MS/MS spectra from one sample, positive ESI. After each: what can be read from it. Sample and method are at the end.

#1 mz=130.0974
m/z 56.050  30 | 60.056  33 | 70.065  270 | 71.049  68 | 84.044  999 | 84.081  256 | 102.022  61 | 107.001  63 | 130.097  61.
The ion is C5H12N3O+. It comes off at 22 s.
Peak formulas, by exact mass: 70.065 = C4H8N+ loss of CH4N2O | 71.049 = C4H7O+ loss of CH5N3 | 84.044 = C4H6NO+ loss of CH6N2 | 130.097 = precursor
Structure candidates for C5H11N3O [M+H]+, most likely first: 24% 4-guanidinobutanal, N=C(N)NCCCC=O | 4% 2-hydroxypyrrolidine-1-carboximidamide, N=C(N)N1CCCC1O | 72% other

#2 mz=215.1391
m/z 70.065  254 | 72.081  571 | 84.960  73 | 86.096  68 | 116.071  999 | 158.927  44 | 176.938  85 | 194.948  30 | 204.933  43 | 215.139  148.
C10H19N2O3+; most likely C10H18N2O3 as [M+H]+. No structure assigned. Class: Carboxylic acids and derivatives. It comes off at 28 s.
Peak formulas, by exact mass: 70.065 = C4H8N+ | 72.081 = C4H10N+ | 86.096 = C5H12N+ | 116.071 = C5H10NO2+ loss of C5H9NO | 215.139 = precursor
Structure candidates for C10H18N2O3 [M+H]+, most likely first: 13% Valylproline, CC(C)C(N)C(=O)N1CCCC1C(=O)O | 5% 1-[(2S)-2-aminopentanoyl]pyrrolidine-2-carboxylic acid, CCCC(N)C(=O)N1CCCC1C(=O)O (in silico) | 82% other

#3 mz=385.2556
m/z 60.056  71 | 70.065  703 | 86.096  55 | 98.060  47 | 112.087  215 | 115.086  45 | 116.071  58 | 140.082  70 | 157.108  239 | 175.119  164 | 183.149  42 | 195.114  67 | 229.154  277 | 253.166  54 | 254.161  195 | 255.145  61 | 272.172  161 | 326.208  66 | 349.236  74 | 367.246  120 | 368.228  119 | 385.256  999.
[M+H]+ of C17H32N6O4; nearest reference C1CCN(C(=O)C(N)C(C)CC)C1C(=O)NC(CCCN=C(N)N)C(=O)O, or a close isomer. It comes off at 31 s.
Peak formulas, by exact mass: 70.065 = C4H8N+ | 86.096 = C5H12N+ | 98.060 = C5H8NO+ | 112.087 = C5H10N3+ | 115.086 = C5H11N2O+ | 116.071 = C5H10NO2+ | 140.082 = C6H10N3O+ | 157.108 = C6H13N4O+ | 175.119 = C6H15N4O2+ | 183.149 = C10H19N2O+ | 195.114 = C10H15N2O2+ | 229.154 = C11H21N2O3+ | 254.161 = C11H20N5O2+ | 255.145 = C11H19N4O3+ | 272.172 = C11H22N5O3+ | 385.256 = precursor

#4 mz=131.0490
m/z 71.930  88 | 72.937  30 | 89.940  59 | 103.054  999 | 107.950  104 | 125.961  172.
The ion is C9H7O+. It comes off at 32 s.
Peak formulas, by exact mass: 103.054 = C8H7+ loss of CO
Structure candidates for C9H8O2 [M+H-H2O]+, most likely first: 21% Cinnamic acid, O=C(O)C=Cc1ccccc1 | 79% other

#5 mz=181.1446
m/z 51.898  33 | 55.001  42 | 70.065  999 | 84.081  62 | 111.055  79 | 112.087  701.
C9H17N4+; most likely C9H16N4 as [M+H]+. No structure assigned. It comes off at 33 s.
Peak formulas, by exact mass: 70.065 = C4H8N+ | 84.081 = C5H10N+ loss of C4H7N3 | 112.087 = C5H10N3+ loss of C4H7N

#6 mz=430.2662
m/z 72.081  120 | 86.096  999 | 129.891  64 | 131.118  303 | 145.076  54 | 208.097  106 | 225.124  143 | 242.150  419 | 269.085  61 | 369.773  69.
C19H36N5O6+; most likely C19H35N5O6 as [M+H]+. No structure assigned. Class: Carboxylic acids and derivatives. It comes off at 122 s.
Peak formulas, by exact mass: 72.081 = C4H10N+ | 86.096 = C5H12N+ | 131.118 = C6H15N2O+ | 145.076 = C9H9N2+ | 208.097 = C11H14NO3+ | 225.124 = C11H17N2O3+ | 242.150 = C11H20N3O3+
Structure candidates for C19H35N5O6 [M+H]+, most likely first: 24% CC(C)CC(N)C(=O)NC(CCC(N)=O)C(=O)NC(C)C(=O)NC(C(=O)O)C(C)C | 15% CCC(C)C(N)C(=O)NC(CCC(N)=O)C(=O)NC(C)C(=O)NC(C(=O)O)C(C)C (in silico) | 61% other

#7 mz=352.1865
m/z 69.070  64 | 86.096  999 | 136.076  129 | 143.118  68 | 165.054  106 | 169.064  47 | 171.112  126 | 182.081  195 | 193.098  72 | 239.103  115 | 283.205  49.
C17H26N3O5+; most likely C17H25N3O5 as [M+H]+. No structure assigned. Class: Polypeptides. It comes off at 127 s.
Peak formulas, by exact mass: 69.070 = C5H9+ | 86.096 = C5H12N+ | 136.076 = C8H10NO+ | 143.118 = C7H15N2O+ | 165.054 = C9H9O3+ | 169.064 = C12H9O+ | 171.112 = C8H15N2O2+ | 182.081 = C9H12NO3+ | 193.098 = C10H13N2O2+ | 239.103 = C11H15N2O4+
Structure candidates for C17H25N3O5 [M+H]+, most likely first: 51% Leu-Gly-Tyr, CC(C)CC(N)C(=O)NCC(=O)NC(Cc1ccc(O)cc1)C(=O)O | 7% Ile-Gly-Tyr, CCC(C)C(N)C(=O)NCC(=O)NC(Cc1ccc(O)cc1)C(=O)O | 4% Gly-Leu-Tyr, CC(C)CC(NC(=O)CN)C(=O)NC(Cc1ccc(O)cc1)C(=O)O | 38% other

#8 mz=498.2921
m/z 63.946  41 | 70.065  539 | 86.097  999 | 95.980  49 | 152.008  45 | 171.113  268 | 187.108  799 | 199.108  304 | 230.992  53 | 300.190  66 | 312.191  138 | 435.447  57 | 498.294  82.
C23H40N5O7+; most likely C23H39N5O7 as [M+H]+. No structure assigned. Class: Polypeptides. It comes off at 134 s.
Peak formulas, by exact mass: 70.065 = C4H8N+ | 86.097 = C5H12N+ | 171.113 = C8H15N2O2+ | 187.108 = C8H15N2O3+ | 199.108 = C9H15N2O3+ | 312.191 = C15H26N3O4+ | 498.294 = precursor

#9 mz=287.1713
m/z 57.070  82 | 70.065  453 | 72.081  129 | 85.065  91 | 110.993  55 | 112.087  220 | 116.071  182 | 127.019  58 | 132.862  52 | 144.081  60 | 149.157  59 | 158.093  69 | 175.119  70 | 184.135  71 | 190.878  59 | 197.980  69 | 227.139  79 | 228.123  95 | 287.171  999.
C12H23N4O4+; most likely C12H22N4O4 as [M+H]+. No structure assigned. Class: Carboxylic acids and derivatives. It comes off at 143 s.
Peak formulas, by exact mass: 57.070 = C4H9+ | 70.065 = C4H8N+ | 72.081 = C4H10N+ | 85.065 = C5H9O+ | 112.087 = C5H10N3+ | 116.071 = C5H10NO2+ | 144.081 = C10H10N+ | 158.093 = C6H12N3O2+ | 175.119 = C6H15N4O2+ | 227.139 = C11H19N2O3+ loss of CH4N2O | 228.123 = C11H18NO4+ loss of CH5N3 | 287.171 = precursor

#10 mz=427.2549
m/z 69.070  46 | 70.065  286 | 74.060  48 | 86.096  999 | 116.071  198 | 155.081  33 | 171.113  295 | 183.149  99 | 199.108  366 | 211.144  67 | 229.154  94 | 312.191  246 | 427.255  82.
C20H35N4O6+; most likely C20H34N4O6 as [M+H]+. No structure assigned. Class: Polypeptides. It comes off at 144 s.
Peak formulas, by exact mass: 69.070 = C5H9+ | 70.065 = C4H8N+ | 74.060 = C3H8NO+ | 86.096 = C5H12N+ | 116.071 = C5H10NO2+ | 171.113 = C8H15N2O2+ | 183.149 = C10H19N2O+ | 199.108 = C9H15N2O3+ | 211.144 = C11H19N2O2+ | 229.154 = C11H21N2O3+ | 312.191 = C15H26N3O4+ | 427.255 = precursor
Structure candidates for C20H34N4O6 [M+H]+, most likely first: 7% CCC(C)C(NC(=O)C1CCCN1C(=O)C(N)C(C)O)C(=O)N1CCCC1C(=O)O (in silico) | 6% CC(C)CC(NC(=O)C1CCCN1C(=O)C(N)C(C)O)C(=O)N1CCCC1C(=O)O (in silico) | 87% other

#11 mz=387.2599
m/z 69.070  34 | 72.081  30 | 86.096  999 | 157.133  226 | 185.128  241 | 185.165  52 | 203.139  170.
C18H35N4O5+; most likely C18H34N4O5 as [M+H]+. No structure assigned. It comes off at 147 s.
Peak formulas, by exact mass: 86.096 = C5H12N+ | 157.133 = C8H17N2O+ | 185.128 = C9H17N2O2+ | 185.165 = C10H21N2O+ | 203.139 = C9H19N2O3+
Structure candidates for C18H34N4O5 [M+H]+, most likely first: 5% CCC(C)C(N)C(=O)NC(C)C(=O)NC(C)C(=O)NC(C(=O)O)C(C)CC | 4% CC(C)CC(N)C(=O)NC(C)C(=O)NC(C)C(=O)NC(CC(C)C)C(=O)O (in silico) | 4% CC(C)CC(NC(=O)C(C)NC(=O)C(CC(C)C)NC(=O)C(C)N)C(=O)O | 87% other

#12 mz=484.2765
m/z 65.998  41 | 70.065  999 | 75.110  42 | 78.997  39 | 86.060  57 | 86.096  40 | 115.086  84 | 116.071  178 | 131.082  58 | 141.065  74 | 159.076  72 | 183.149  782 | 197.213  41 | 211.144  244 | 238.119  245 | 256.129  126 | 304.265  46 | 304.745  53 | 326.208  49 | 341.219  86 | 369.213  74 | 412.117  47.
C22H38N5O7+; most likely C22H37N5O7 as [M+H]+. No structure assigned. Class: Polypeptides. It comes off at 150 s.
Peak formulas, by exact mass: 65.998 = C3NO+ | 70.065 = C4H8N+ | 86.060 = C4H8NO+ | 86.096 = C5H12N+ | 115.086 = C5H11N2O+ | 116.071 = C5H10NO2+ | 131.082 = C5H11N2O2+ | 141.065 = C6H9N2O2+ | 159.076 = C6H11N2O3+ | 183.149 = C10H19N2O+ | 211.144 = C11H19N2O2+ | 238.119 = C11H16N3O3+ | 256.129 = C11H18N3O4+ | 326.208 = C16H28N3O4+ | 341.219 = C16H29N4O4+ | 369.213 = C17H29N4O5+

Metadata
Source given for the study: environmental samples
Mass spectrometer: Q Exactive
Sample: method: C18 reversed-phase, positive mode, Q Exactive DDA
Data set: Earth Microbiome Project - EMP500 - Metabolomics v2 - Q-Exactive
